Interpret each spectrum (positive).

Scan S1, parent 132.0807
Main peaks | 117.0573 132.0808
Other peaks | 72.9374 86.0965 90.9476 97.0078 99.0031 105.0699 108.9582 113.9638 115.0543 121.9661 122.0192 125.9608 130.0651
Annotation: The ion is C9H10N+. Likely class: Indoles and derivatives. Confidence 1.00. Retention time: 453 s.
Annotated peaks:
132.0808 C9H10N+ (precursor)
117.0573 C8H7N+•
115.0543 C9H7+ (loss of NH3)
105.0699 C8H9+ (loss of HCN)

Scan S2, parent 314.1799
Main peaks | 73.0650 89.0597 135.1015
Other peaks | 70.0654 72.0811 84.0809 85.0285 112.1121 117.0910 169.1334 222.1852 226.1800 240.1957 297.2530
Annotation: Likely formula C12H24O8 ([M+NH4]+, ion C12H28NO8+). Likely class: Organooxygen compounds. Confidence 0.95. Retention time: 452 s.
Annotated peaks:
135.1015 C6H15O3+
117.0910 C6H13O2+
89.0597 C4H9O2+
85.0285 C4H5O2+
73.0650 C4H9O+
Possible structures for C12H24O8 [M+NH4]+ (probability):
CCOCCOCCOC1OC(CO)C(O)C(O)C1O (in silico): 0.18
something else: 0.82

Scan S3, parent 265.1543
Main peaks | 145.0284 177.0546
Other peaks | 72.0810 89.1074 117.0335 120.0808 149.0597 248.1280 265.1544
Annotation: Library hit: Feruloylputrescine; C14H20N2O3; [M+H]+; COc1cc(C=CC(=O)NCCCCN)ccc1O. (Phenylpropanoids and polyketides / Cinnamic acids and derivatives). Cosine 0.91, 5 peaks. Retention time: 454 s.
Annotated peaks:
265.1544 C14H21N2O3+ (precursor)
248.1280 C14H18NO3+ (loss of NH3)
177.0546 C10H9O3+ feruloyl acylium
145.0284 C9H5O2+
117.0335 C8H5O+
89.1074 C4H13N2+ from *NCCCCN
72.0810 C4H10N+ from *CCCCN

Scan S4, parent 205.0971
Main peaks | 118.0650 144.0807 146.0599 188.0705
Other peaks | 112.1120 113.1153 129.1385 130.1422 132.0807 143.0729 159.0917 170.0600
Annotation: C11H12N2O2, seen as [M+H]+. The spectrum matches Tryptophan, NC(Cc1c[nH]c2ccccc12)C(=O)O (MSI level 2). The spectrum does not separate it from O=C(O)CNCc1c[nH]c2ccccc12. (Organoheterocyclic compounds > Indoles and derivatives). Retention time: 450 s.
Annotated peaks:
188.0705 C11H10NO2+ (loss of NH3)
170.0600 C11H8NO+ (loss of H2O + NH3)
159.0917 C10H11N2+ (loss of CH2O2)
146.0599 C9H8NO+ (loss of C2H5NO)
144.0807 C10H10N+ (loss of CH3NO2)
132.0807 C9H10N+ (loss of C2H3NO2)
118.0650 C8H8N+ (loss of C3H5NO2)

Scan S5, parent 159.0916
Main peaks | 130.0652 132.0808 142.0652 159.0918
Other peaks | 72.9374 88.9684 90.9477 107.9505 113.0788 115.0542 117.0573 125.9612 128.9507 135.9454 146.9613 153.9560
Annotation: The ion is C10H11N2+. Confidence 1.00. Retention time: 452 s.
Annotated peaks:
159.0918 C10H11N2+ (precursor)
142.0652 C10H8N+ (loss of NH3)
132.0808 C9H10N+ (loss of HCN)
130.0652 C9H8N+ (loss of CH3N)
115.0542 C9H7+ (loss of CH4N2)

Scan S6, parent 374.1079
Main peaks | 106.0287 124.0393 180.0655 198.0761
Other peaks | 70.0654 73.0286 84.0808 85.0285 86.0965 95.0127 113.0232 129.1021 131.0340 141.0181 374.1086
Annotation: The ion is C15H20NO10+. Likely class: Organooxygen compounds. Confidence 1.00. Retention time: 453 s.
Annotated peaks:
374.1086 C15H20NO10+ (precursor)
198.0761 C9H12NO4+
180.0655 C9H10NO3+
141.0181 C6H5O4+
124.0393 C6H6NO2+
106.0287 C6H4NO+
86.0965 C5H12N+
85.0285 C4H5O2+
84.0808 C5H10N+
70.0654 C4H8N+

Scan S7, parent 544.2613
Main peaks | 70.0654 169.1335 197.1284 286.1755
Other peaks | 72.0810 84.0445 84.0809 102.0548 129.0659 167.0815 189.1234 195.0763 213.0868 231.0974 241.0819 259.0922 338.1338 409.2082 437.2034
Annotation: Likely formula C23H37N5O10 ([M+H]+, ion C23H38N5O10+). Likely class: Polypeptides. Confidence 1.00. Retention time: 446 s.
Annotated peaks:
338.1338 C15H20N3O6+
286.1755 C13H24N3O4+
259.0922 C10H15N2O6+
241.0819 C10H13N2O5+
231.0974 C9H15N2O5+
197.1284 C10H17N2O2+
195.0763 C9H11N2O3+
189.1234 C8H17N2O3+
169.1335 C9H17N2O+
102.0548 C4H8NO2+
84.0809 C5H10N+
84.0445 C4H6NO+
72.0810 C4H10N+
70.0654 C4H8N+
Possible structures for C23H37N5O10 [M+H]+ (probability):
CC(NC(=O)C(NC(=O)C1CCCN1C(=O)C(CCC(=O)O)NC(=O)C(N)CCC(=O)O)C(C)C)C(=O)O (in silico): 0.12
something else: 0.88

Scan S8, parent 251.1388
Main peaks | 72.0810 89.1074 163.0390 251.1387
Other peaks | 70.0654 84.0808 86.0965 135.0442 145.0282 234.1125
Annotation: Level 3: C13H18N2O3 | [M+H]+ | Caffeoyl putrescin or isomer | NCCCCNC(=O)C=Cc1ccc(O)c(O)c1. Class: Phenylpropanoids and polyketides > Cinnamic acids and derivatives. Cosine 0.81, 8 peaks. Retention time: 444 s.
Annotated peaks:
251.1387 C13H19N2O3+ (precursor)
234.1125 C13H16NO3+ (loss of NH3)
163.0390 C9H7O3+ (loss of C4H12N2)
135.0442 C8H7O2+
89.1074 C4H13N2+
72.0810 C4H10N+
70.0654 C4H8N+

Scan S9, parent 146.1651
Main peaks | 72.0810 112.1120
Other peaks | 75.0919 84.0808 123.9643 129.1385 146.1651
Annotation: C7H19N3, seen as [M+H]+. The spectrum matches spermidine, NCCCCNCCCN (MSI level 2). Isomers are not excluded. Class: Organic nitrogen compounds > Organonitrogen compounds. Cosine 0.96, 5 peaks. Retention time: 448 s.
Annotated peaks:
146.1651 C7H20N3+ (precursor)
129.1385 C7H17N2+ (loss of NH3)
75.0919 C3H11N2+ (loss of C4H9N)
72.0810 C4H10N+ from *CCCCN

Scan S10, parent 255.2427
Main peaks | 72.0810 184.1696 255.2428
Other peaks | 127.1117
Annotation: The ion is C15H31N2O+. Confidence 0.99. Retention time: 449 s.
Annotated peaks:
255.2428 C15H31N2O+ (precursor)
184.1696 C11H22NO+ (loss of C4H9N)
127.1117 C8H15O+
72.0810 C4H10N+
Possible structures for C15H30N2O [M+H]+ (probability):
CCCCCCCC(=O)NCCCN1CCCC1 (in silico): 0.15
something else: 0.85

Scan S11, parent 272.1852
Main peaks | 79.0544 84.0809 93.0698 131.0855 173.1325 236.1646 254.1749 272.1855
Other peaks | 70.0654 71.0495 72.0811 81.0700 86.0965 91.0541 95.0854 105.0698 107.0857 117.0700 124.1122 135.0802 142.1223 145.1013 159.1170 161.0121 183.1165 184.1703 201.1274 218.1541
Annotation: The ion is C14H26NO4+. Confidence 0.94. Retention time: 443 s.
Annotated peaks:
272.1855 C14H26NO4+ (precursor)
254.1749 C14H24NO3+ (loss of H2O)
236.1646 C14H22NO2+ (loss of 2 H2O)
218.1541 C14H20NO+ (loss of 3 H2O)
201.1274 C14H17O+ (loss of H9NO3)
184.1703 C11H22NO+ (loss of C3H4O3)
183.1165 C14H15+ (loss of H11NO4)
173.1325 C13H17+ (loss of CH9NO4)
159.1170 C12H15+
145.1013 C11H13+
142.1223 C8H16NO+
135.0802 C9H11O+
131.0855 C10H11+
124.1122 C8H14N+
117.0700 C9H9+
107.0857 C8H11+
105.0698 C8H9+
95.0854 C7H11+
93.0698 C7H9+
91.0541 C7H7+
86.0965 C5H12N+
84.0809 C5H10N+
81.0700 C6H9+
79.0544 C6H7+
72.0811 C4H10N+
71.0495 C4H7O+
70.0654 C4H8N+

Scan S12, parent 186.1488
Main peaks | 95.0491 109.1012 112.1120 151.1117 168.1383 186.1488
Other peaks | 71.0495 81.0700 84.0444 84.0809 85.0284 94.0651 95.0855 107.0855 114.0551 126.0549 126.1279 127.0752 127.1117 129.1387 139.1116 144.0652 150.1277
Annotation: The ion is C10H20NO2+. Confidence 1.00. Retention time: 443 s.
Annotated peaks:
186.1488 C10H20NO2+ (precursor)
168.1383 C10H18NO+ (loss of H2O)
151.1117 C10H15O+ (loss of H2O + NH3)
139.1116 C9H15O+ (loss of CH5NO)
127.1117 C8H15O+ (loss of C2H5NO)
127.0752 C7H11O2+ (loss of C3H9N)
114.0551 C5H8NO2+ (loss of C5H12)
112.1120 C7H14N+ (loss of C3H6O2)
109.1012 C8H13+ (loss of C2H7NO2)
107.0855 C8H11+ (loss of C2H9NO2)
95.0855 C7H11+ (loss of C3H9NO2)
95.0491 C6H7O+ (loss of C4H13NO)
94.0651 C6H8N+ (loss of C4H12O2)
85.0284 C4H5O2+
84.0809 C5H10N+
81.0700 C6H9+

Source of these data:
Source: Solanum lycopersicum
MS platform: Q Exactive
Method: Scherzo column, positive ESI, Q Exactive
Extract: methanol-water (1:1)
Time: 24h
Material: Seedling
Dataset: Tomato Endophyte Positive Mode
